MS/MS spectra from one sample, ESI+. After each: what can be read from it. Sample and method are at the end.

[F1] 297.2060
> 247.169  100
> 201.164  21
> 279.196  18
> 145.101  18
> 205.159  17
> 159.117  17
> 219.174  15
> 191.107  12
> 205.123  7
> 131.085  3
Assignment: Ion formula C17H29O4+; adduct and structure open. Estimated probability 1.00. tR 558 s.
Peaks:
- 279.196 = C17H27O3+ loss of H2O
- 247.169 = C16H23O2+ loss of CH6O2
- 219.174 = C15H23O+ loss of C2H6O3
- 205.159 = C14H21O+ loss of C3H8O3
- 201.164 = C15H21+ loss of C2H8O4
- 159.117 = C12H15+ loss of C5H14O4
- 145.101 = C11H13+ loss of C6H16O4

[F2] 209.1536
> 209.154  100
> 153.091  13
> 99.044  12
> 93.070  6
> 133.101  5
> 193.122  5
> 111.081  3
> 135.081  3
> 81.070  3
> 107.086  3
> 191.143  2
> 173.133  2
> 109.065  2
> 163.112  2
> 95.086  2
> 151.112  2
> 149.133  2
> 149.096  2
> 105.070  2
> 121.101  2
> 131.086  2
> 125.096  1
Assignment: Ion formula C13H21O2+; adduct and structure open. Estimated probability 1.00. tR 559 s.
Peaks:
- 209.154 = C13H21O2+ (precursor)
- 193.122 = C12H17O2+ loss of CH4
- 191.143 = C13H19O+ loss of H2O
- 173.133 = C13H17+ loss of 2 H2O
- 163.112 = C11H15O+ loss of C2H6O
- 153.091 = C9H13O2+ loss of C4H8
- 151.112 = C10H15O+ loss of C3H6O
- 149.133 = C11H17+ loss of C2H4O2
- 149.096 = C10H13O+ loss of C3H8O
- 135.081 = C9H11O+ loss of C4H10O
- 133.101 = C10H13+ loss of C3H8O2
- 131.086 = C10H11+ loss of C3H10O2
- 125.096 = C8H13O+ loss of C5H8O
- 121.101 = C9H13+ loss of C4H8O2
- 111.081 = C7H11O+ loss of C6H10O
- 109.065 = C7H9O+ loss of C6H12O
- 107.086 = C8H11+ loss of C5H10O2
- 105.070 = C8H9+ loss of C5H12O2
- 99.044 = C5H7O2+ loss of C8H14
- 95.086 = C7H11+ loss of C6H10O2
- 93.070 = C7H9+ loss of C6H12O2
- 81.070 = C6H9+ loss of C7H12O2

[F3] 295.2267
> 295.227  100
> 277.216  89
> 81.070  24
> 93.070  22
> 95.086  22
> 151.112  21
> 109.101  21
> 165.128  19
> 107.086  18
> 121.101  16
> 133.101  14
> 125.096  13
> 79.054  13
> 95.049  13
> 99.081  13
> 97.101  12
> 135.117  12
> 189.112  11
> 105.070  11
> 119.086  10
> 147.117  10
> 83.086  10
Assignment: Ion formula C18H31O3+; adduct and structure open. Estimated probability 1.00. tR 554 s.
Peaks:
- 295.227 = C18H31O3+ (precursor)
- 277.216 = C18H29O2+ loss of H2O
- 165.128 = C11H17O+ loss of C7H14O2
- 151.112 = C10H15O+ loss of C8H16O2
- 147.117 = C11H15+ loss of C7H16O3
- 135.117 = C10H15+ loss of C8H16O3
- 133.101 = C10H13+ loss of C8H18O3
- 125.096 = C8H13O+ loss of C10H18O2
- 121.101 = C9H13+ loss of C9H18O3
- 119.086 = C9H11+ loss of C9H20O3
- 109.101 = C8H13+ loss of C10H18O3
- 107.086 = C8H11+ loss of C10H20O3
- 105.070 = C8H9+ loss of C10H22O3
- 99.081 = C6H11O+ loss of C12H20O2
- 97.101 = C7H13+ loss of C11H18O3
- 95.086 = C7H11+
- 95.049 = C6H7O+
- 93.070 = C7H9+
- 83.086 = C6H11+
- 81.070 = C6H9+
- 79.054 = C6H7+

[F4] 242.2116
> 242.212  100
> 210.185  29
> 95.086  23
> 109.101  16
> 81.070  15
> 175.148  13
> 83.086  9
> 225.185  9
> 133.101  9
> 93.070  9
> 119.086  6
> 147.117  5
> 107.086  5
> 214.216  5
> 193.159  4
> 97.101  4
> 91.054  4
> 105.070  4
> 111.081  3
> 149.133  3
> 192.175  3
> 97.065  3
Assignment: Ion formula C14H28NO2+; adduct and structure open. Estimated probability 1.00. tR 564 s.
Peaks:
- 242.212 = C14H28NO2+ (precursor)
- 225.185 = C14H25O2+ loss of NH3
- 214.216 = C13H28NO+ loss of CO
- 210.185 = C13H24NO+ loss of CH4O
- 193.159 = C13H21O+ loss of CH7NO
- 192.175 = C13H22N+ loss of CH6O2
- 175.148 = C13H19+ loss of CH9NO2
- 149.133 = C11H17+ loss of C3H11NO2
- 147.117 = C11H15+ loss of C3H13NO2
- 133.101 = C10H13+ loss of C4H15NO2
- 119.086 = C9H11+ loss of C5H17NO2
- 111.081 = C7H11O+ loss of C7H17NO
- 109.101 = C8H13+ loss of C6H15NO2
- 107.086 = C8H11+ loss of C6H17NO2
- 105.070 = C8H9+ loss of C6H19NO2
- 97.101 = C7H13+ loss of C7H15NO2
- 97.065 = C6H9O+ loss of C8H19NO
- 95.086 = C7H11+ loss of C7H17NO2
- 93.070 = C7H9+ loss of C7H19NO2
- 91.054 = C7H7+ loss of C7H21NO2
- 83.086 = C6H11+ loss of C8H17NO2
- 81.070 = C6H9+ loss of C8H19NO2

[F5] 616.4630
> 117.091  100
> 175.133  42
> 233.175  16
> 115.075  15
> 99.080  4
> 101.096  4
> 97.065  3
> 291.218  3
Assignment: [M+NH4]+ of C30H62O11: PPG (10), CC(O)COC(C)COC(C)COC(C)COC(C)COC(C)COC(C)COC(C)COC(C)COC(C)CO, or an isomer much like it. Class: Organooxygen compounds. Estimated probability 0.95. tR 553 s.
Chance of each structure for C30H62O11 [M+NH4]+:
- PPG (10), CC(O)COC(C)COC(C)COC(C)COC(C)COC(C)COC(C)COC(C)COC(C)COC(C)CO (0.48)
- CC(O)COC(C)COC(C)COC(C)COC(C)COCC(C)OCC(C)OCC(C)OCC(C)OCC(C)O (0.10)
- not listed (0.42)
Peaks:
- 233.175 = C12H25O4+
- 175.133 = C9H19O3+
- 117.091 = C6H13O2+
- 115.075 = C6H11O2+
- 99.080 = C6H11O+

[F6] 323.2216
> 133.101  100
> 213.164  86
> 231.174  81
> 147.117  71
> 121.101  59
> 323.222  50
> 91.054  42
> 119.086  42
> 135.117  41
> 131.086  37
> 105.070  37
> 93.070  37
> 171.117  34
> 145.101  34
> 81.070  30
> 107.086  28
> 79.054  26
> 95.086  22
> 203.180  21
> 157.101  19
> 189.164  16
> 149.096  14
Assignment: Ion formula C19H31O4+; adduct and structure open. Estimated probability 1.00. tR 557 s.
Peaks:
- 323.222 = C19H31O4+ (precursor)
- 231.174 = C16H23O+ loss of C3H8O3
- 213.164 = C16H21+ loss of C3H10O4
- 203.180 = C15H23+ loss of C4H8O4
- 189.164 = C14H21+ loss of C5H10O4
- 171.117 = C13H15+ loss of C6H16O4
- 157.101 = C12H13+ loss of C7H18O4
- 149.096 = C10H13O+ loss of C9H18O3
- 147.117 = C11H15+ loss of C8H16O4
- 145.101 = C11H13+ loss of C8H18O4
- 135.117 = C10H15+ loss of C9H16O4
- 133.101 = C10H13+ loss of C9H18O4
- 131.086 = C10H11+ loss of C9H20O4
- 121.101 = C9H13+
- 119.086 = C9H11+
- 107.086 = C8H11+
- 105.070 = C8H9+
- 95.086 = C7H11+
- 93.070 = C7H9+
- 91.054 = C7H7+
- 81.070 = C6H9+
- 79.054 = C6H7+

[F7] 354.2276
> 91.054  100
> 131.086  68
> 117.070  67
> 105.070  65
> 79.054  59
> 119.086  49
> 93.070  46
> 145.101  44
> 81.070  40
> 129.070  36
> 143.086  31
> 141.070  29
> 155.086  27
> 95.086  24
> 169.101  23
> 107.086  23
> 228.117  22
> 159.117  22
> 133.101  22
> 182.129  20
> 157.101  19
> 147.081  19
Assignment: Ion C19H32NO5+, likely [M+NH4]+ of C19H28O5; structure open. Estimated probability 0.97. tR 568 s.
Peaks:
- 169.101 = C13H13+ loss of C6H19NO5
- 159.117 = C12H15+ loss of C7H17NO5
- 157.101 = C12H13+ loss of C7H19NO5
- 155.086 = C12H11+ loss of C7H21NO5
- 147.081 = C10H11O+
- 145.101 = C11H13+
- 143.086 = C11H11+
- 141.070 = C11H9+
- 133.101 = C10H13+
- 131.086 = C10H11+
- 129.070 = C10H9+
- 119.086 = C9H11+
- 117.070 = C9H9+
- 107.086 = C8H11+
- 105.070 = C8H9+
- 95.086 = C7H11+
- 93.070 = C7H9+
- 91.054 = C7H7+
- 81.070 = C6H9+
- 79.054 = C6H7+

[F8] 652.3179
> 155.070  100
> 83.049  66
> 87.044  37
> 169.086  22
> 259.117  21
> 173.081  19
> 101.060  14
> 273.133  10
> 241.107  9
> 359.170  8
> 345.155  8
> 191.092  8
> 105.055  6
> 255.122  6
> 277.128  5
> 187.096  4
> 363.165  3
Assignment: Ion C29H50NO15+, likely [M+NH4]+ of C29H46O15; structure open. Class: Carboxylic acids and derivatives. Estimated probability 0.99. tR 562 s.
Peaks:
- 359.170 = C17H27O8+
- 345.155 = C16H25O8+
- 277.128 = C12H21O7+
- 273.133 = C13H21O6+
- 259.117 = C12H19O6+
- 255.122 = C13H19O5+
- 241.107 = C12H17O5+
- 191.092 = C8H15O5+
- 173.081 = C8H13O4+
- 169.086 = C9H13O3+
- 155.070 = C8H11O3+
- 105.055 = C4H9O3+
- 101.060 = C5H9O2+
- 87.044 = C4H7O2+
- 83.049 = C5H7O+

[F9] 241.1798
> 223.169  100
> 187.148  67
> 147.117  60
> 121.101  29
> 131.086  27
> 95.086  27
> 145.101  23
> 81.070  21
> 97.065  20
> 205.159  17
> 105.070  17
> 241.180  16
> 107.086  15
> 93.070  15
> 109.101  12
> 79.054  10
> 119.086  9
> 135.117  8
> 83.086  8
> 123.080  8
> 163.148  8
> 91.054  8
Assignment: Ion formula C14H25O3+; adduct and structure open. Estimated probability 0.99. tR 553 s.
Peaks:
- 241.180 = C14H25O3+ (precursor)
- 223.169 = C14H23O2+ loss of H2O
- 205.159 = C14H21O+ loss of 2 H2O
- 187.148 = C14H19+ loss of 3 H2O
- 163.148 = C12H19+ loss of C2H6O3
- 147.117 = C11H15+ loss of C3H10O3
- 145.101 = C11H13+ loss of C3H12O3
- 135.117 = C10H15+ loss of C4H10O3
- 131.086 = C10H11+ loss of C4H14O3
- 123.080 = C8H11O+ loss of C6H14O2
- 121.101 = C9H13+ loss of C5H12O3
- 119.086 = C9H11+ loss of C5H14O3
- 109.101 = C8H13+ loss of C6H12O3
- 107.086 = C8H11+ loss of C6H14O3
- 105.070 = C8H9+ loss of C6H16O3
- 97.065 = C6H9O+ loss of C8H16O2
- 95.086 = C7H11+ loss of C7H14O3
- 93.070 = C7H9+ loss of C7H16O3
- 91.054 = C7H7+ loss of C7H18O3
- 83.086 = C6H11+ loss of C8H14O3
- 81.070 = C6H9+ loss of C8H16O3
- 79.054 = C6H7+ loss of C8H18O3

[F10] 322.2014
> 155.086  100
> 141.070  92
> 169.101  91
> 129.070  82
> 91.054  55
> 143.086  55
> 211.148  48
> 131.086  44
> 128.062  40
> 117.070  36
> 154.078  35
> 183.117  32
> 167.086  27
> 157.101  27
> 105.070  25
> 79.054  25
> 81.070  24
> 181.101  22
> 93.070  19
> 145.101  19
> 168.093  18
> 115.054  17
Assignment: Ion formula C18H28NO4+; adduct and structure open. Estimated probability 1.00. tR 561 s.
Peaks:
- 211.148 = C16H19+ loss of C2H9NO4
- 169.101 = C13H13+ loss of C5H15NO4
- 168.093 = C13H12+•
- 167.086 = C13H11+ loss of C5H17NO4
- 157.101 = C12H13+ loss of C6H15NO4
- 155.086 = C12H11+ loss of C6H17NO4
- 154.078 = C12H10+•
- 145.101 = C11H13+ loss of C7H15NO4
- 143.086 = C11H11+ loss of C7H17NO4
- 141.070 = C11H9+ loss of C7H19NO4
- 131.086 = C10H11+ loss of C8H17NO4
- 129.070 = C10H9+ loss of C8H19NO4
- 128.062 = C10H8+•
- 117.070 = C9H9+
- 115.054 = C9H7+
- 105.070 = C8H9+
- 93.070 = C7H9+
- 91.054 = C7H7+
- 81.070 = C6H9+
- 79.054 = C6H7+

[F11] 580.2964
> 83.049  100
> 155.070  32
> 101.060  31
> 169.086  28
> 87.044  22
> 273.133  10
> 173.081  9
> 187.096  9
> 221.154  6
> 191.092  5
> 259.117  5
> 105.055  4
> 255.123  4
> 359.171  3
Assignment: Ion C26H46NO13+, likely [M+NH4]+ of C26H42O13; structure open. Class: Carboxylic acids and derivatives. Estimated probability 0.99. tR 556 s.
Peaks:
- 273.133 = C13H21O6+
- 259.117 = C12H19O6+
- 221.154 = C14H21O2+
- 191.092 = C8H15O5+
- 187.096 = C9H15O4+
- 173.081 = C8H13O4+
- 169.086 = C9H13O3+
- 155.070 = C8H11O3+
- 101.060 = C5H9O2+
- 87.044 = C4H7O2+
- 83.049 = C5H7O+

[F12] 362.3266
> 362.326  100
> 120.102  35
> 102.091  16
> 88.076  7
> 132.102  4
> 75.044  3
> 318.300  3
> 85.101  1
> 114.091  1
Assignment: Ion formula C20H44NO4+; adduct and structure open. Class: Organonitrogen compounds. Estimated probability 1.00. tR 555 s.
Peaks:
- 362.326 = C20H44NO4+ (precursor)
- 318.300 = C18H40NO3+ loss of C2H4O
- 132.102 = C6H14NO2+
- 120.102 = C5H14NO2+
- 102.091 = C5H12NO+
- 88.076 = C4H10NO+
- 75.044 = C3H7O2+

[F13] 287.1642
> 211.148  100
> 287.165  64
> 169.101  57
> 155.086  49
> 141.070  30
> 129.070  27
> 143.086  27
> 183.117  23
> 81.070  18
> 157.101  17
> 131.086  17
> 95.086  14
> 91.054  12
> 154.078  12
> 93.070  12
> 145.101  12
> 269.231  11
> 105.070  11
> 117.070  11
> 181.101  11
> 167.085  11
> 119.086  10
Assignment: Ion formula C18H23O3+; adduct and structure open. Estimated probability 0.99. tR 567 s.
Peaks:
- 287.165 = C18H23O3+ (precursor)
- 211.148 = C16H19+ loss of C2H4O3
- 183.117 = C14H15+ loss of C4H8O3
- 181.101 = C14H13+ loss of C4H10O3
- 169.101 = C13H13+ loss of C5H10O3
- 167.085 = C13H11+ loss of C5H12O3
- 157.101 = C12H13+ loss of C6H10O3
- 155.086 = C12H11+ loss of C6H12O3
- 154.078 = C12H10+•
- 145.101 = C11H13+ loss of C7H10O3
- 143.086 = C11H11+ loss of C7H12O3
- 141.070 = C11H9+ loss of C7H14O3
- 131.086 = C10H11+ loss of C8H12O3
- 129.070 = C10H9+ loss of C8H14O3
- 119.086 = C9H11+ loss of C9H12O3
- 117.070 = C9H9+ loss of C9H14O3
- 105.070 = C8H9+ loss of C10H14O3
- 95.086 = C7H11+ loss of C11H12O3
- 93.070 = C7H9+ loss of C11H14O3
- 91.054 = C7H7+ loss of C11H16O3
- 81.070 = C6H9+

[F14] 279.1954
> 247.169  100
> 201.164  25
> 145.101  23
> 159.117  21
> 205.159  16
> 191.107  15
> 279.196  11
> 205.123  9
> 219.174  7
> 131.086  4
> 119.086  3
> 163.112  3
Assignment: Ion formula C17H27O3+; adduct and structure open. Estimated probability 1.00. tR 557 s.
Peaks:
- 279.196 = C17H27O3+ (precursor)
- 247.169 = C16H23O2+ loss of CH4O
- 219.174 = C15H23O+ loss of C2H4O2
- 205.159 = C14H21O+ loss of C3H6O2
- 205.123 = C13H17O2+ loss of C4H10O
- 201.164 = C15H21+ loss of C2H6O3
- 191.107 = C12H15O2+ loss of C5H12O
- 159.117 = C12H15+ loss of C5H12O3
- 145.101 = C11H13+ loss of C6H14O3
- 131.086 = C10H11+ loss of C7H16O3

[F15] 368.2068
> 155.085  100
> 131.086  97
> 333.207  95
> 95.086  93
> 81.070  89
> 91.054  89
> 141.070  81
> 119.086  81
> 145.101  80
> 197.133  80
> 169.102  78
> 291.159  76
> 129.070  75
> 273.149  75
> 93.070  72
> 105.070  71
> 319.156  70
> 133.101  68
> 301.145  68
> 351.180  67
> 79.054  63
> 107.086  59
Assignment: Ion C19H30NO6+, likely [M+NH4]+ of C19H26O6; structure open. Estimated probability 0.91. tR 562 s.
Chance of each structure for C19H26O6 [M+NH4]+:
- C=C1CC(O)C2C(C(=O)OCC23CCCC2(C)COC(OC)C23)C1=O (0.07)
- CC(C)C1=C2CC3OC(=O)C4(C)CC(O)C(O)C(C)(C2CC(=O)O1)C34 (0.05)
- Paecilomycine A, C=C1CC2OC(=O)C(C)C2C(C)(CC(=O)O)C1CCC(C)=CC(=O)O (0.03)
- not listed (0.85)
Peaks:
- 351.180 = C19H27O6+ loss of NH3
- 301.145 = C18H21O4+ loss of CH9NO2
- 291.159 = C17H23O4+ loss of C2H7NO2
- 273.149 = C17H21O3+ loss of C2H9NO3
- 197.133 = C15H17+ loss of C4H13NO6
- 169.102 = C13H13+ loss of C6H17NO6
- 155.085 = C12H11+
- 145.101 = C11H13+
- 141.070 = C11H9+
- 133.101 = C10H13+
- 131.086 = C10H11+
- 129.070 = C10H9+
- 119.086 = C9H11+
- 107.086 = C8H11+
- 105.070 = C8H9+
- 95.086 = C7H11+
- 93.070 = C7H9+
- 91.054 = C7H7+
- 81.070 = C6H9+
- 79.054 = C6H7+

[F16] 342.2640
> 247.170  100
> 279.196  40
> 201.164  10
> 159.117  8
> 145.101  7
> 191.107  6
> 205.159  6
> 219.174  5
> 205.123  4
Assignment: Ion C19H36NO4+, likely [M+NH4]+ of C19H32O4; structure open. Estimated probability 0.90. tR 558 s.
Peaks:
- 279.196 = C17H27O3+ loss of C2H9NO
- 247.170 = C16H23O2+ loss of C3H13NO2
- 159.117 = C12H15+ loss of C7H21NO4
- 145.101 = C11H13+ loss of C8H23NO4

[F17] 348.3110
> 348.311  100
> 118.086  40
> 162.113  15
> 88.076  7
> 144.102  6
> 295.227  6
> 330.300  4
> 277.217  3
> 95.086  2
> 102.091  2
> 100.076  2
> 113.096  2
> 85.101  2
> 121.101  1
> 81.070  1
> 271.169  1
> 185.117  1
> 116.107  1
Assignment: Ion formula C19H42NO4+; adduct and structure open. Estimated probability 0.99. tR 555 s.
Peaks:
- 348.311 = C19H42NO4+ (precursor)
- 330.300 = C19H40NO3+ loss of H2O
- 162.113 = C7H16NO3+ loss of C12H26O
- 144.102 = C7H14NO2+
- 118.086 = C5H12NO2+
- 113.096 = C7H13O+
- 102.091 = C5H12NO+
- 100.076 = C5H10NO+
- 95.086 = C7H11+
- 88.076 = C4H10NO+
- 85.101 = C6H13+

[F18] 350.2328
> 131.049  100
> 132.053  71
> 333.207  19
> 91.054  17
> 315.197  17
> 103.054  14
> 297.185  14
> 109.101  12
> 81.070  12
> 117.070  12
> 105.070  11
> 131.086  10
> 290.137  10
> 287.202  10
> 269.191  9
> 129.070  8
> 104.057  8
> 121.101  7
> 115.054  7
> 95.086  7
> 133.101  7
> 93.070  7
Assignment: Ion C20H32NO4+, likely [M+NH4]+ of C20H28O4; structure open. Estimated probability 1.00. tR 562 s.
Chance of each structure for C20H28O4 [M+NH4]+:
- Marrubiin, CC1CC2OC(=O)C3(C)CCCC(C)(C23)C1(O)CCc1ccoc1 (0.14)
- pinusolidic acid, C=C1CCC2C(C)(C(=O)O)CCCC2(C)C1CCC1=CCOC1=O (0.05)
- 7beta,12alpha-Dihydroxykaurenolide, C=C1CC23CC1C(O)CC2C1(C)CCCC2(C)C(=O)OC(C21)C3O (0.04)
- C=C1CCC2C(C)(CO)C(O)CCC2(C)C1C=CC1=CCOC1=O (0.03)
- not listed (0.74)
Peaks:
- 297.185 = C20H25O2+ loss of 2 H2O + NH3
- 287.202 = C19H27O2+ loss of CH5NO2
- 269.191 = C19H25O+ loss of CH7NO3
- 133.101 = C10H13+
- 131.086 = C10H11+
- 131.049 = C9H7O+
- 129.070 = C10H9+
- 121.101 = C9H13+
- 117.070 = C9H9+
- 115.054 = C9H7+
- 109.101 = C8H13+
- 105.070 = C8H9+
- 103.054 = C8H7+
- 95.086 = C7H11+
- 93.070 = C7H9+
- 91.054 = C7H7+
- 81.070 = C6H9+

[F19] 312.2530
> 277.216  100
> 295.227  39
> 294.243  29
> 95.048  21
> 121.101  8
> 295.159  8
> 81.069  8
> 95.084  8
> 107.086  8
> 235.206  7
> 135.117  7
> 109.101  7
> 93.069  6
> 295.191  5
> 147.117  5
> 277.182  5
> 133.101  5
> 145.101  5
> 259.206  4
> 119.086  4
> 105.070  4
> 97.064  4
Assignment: Ion formula C18H34NO3+; adduct and structure open. Estimated probability 1.00. tR 558 s.
Peaks:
- 295.227 = C18H31O3+ loss of NH3
- 294.243 = C18H32NO2+ loss of H2O
- 277.216 = C18H29O2+ loss of H2O + NH3
- 259.206 = C18H27O+ loss of 2 H2O + NH3
- 235.206 = C16H27O+ loss of C2H7NO2
- 147.117 = C11H15+ loss of C7H19NO3
- 145.101 = C11H13+ loss of C7H21NO3
- 135.117 = C10H15+ loss of C8H19NO3
- 133.101 = C10H13+ loss of C8H21NO3
- 121.101 = C9H13+ loss of C9H21NO3
- 119.086 = C9H11+ loss of C9H23NO3
- 109.101 = C8H13+
- 107.086 = C8H11+
- 105.070 = C8H9+
- 81.069 = C6H9+

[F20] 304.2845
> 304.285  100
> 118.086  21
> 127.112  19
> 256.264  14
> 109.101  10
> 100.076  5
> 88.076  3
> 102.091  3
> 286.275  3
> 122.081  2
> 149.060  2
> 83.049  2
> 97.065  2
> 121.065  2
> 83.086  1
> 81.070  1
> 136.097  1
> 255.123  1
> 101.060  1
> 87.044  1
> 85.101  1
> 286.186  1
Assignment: Ion formula C17H38NO3+; adduct and structure open. Estimated probability 0.97. tR 553 s.
Peaks:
- 304.285 = C17H38NO3+ (precursor)
- 286.275 = C17H36NO2+ loss of H2O
- 256.264 = C16H34NO+ loss of CH4O2
- 127.112 = C8H15O+ loss of C9H23NO2
- 109.101 = C8H13+ loss of C9H25NO3
- 101.060 = C5H9O2+
- 97.065 = C6H9O+
- 87.044 = C4H7O2+
- 85.101 = C6H13+
- 83.086 = C6H11+
- 83.049 = C5H7O+
- 81.070 = C6H9+

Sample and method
Source given for the study: environmental samples
Instrument: Q Exactive
Study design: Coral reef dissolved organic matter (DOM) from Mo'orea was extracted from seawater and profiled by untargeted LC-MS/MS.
Setting: coral reef, Mo'orea
Method: Q Exactive LC-MS/MS, PPL extract
Material: seawater DOM (PPL extract)
Data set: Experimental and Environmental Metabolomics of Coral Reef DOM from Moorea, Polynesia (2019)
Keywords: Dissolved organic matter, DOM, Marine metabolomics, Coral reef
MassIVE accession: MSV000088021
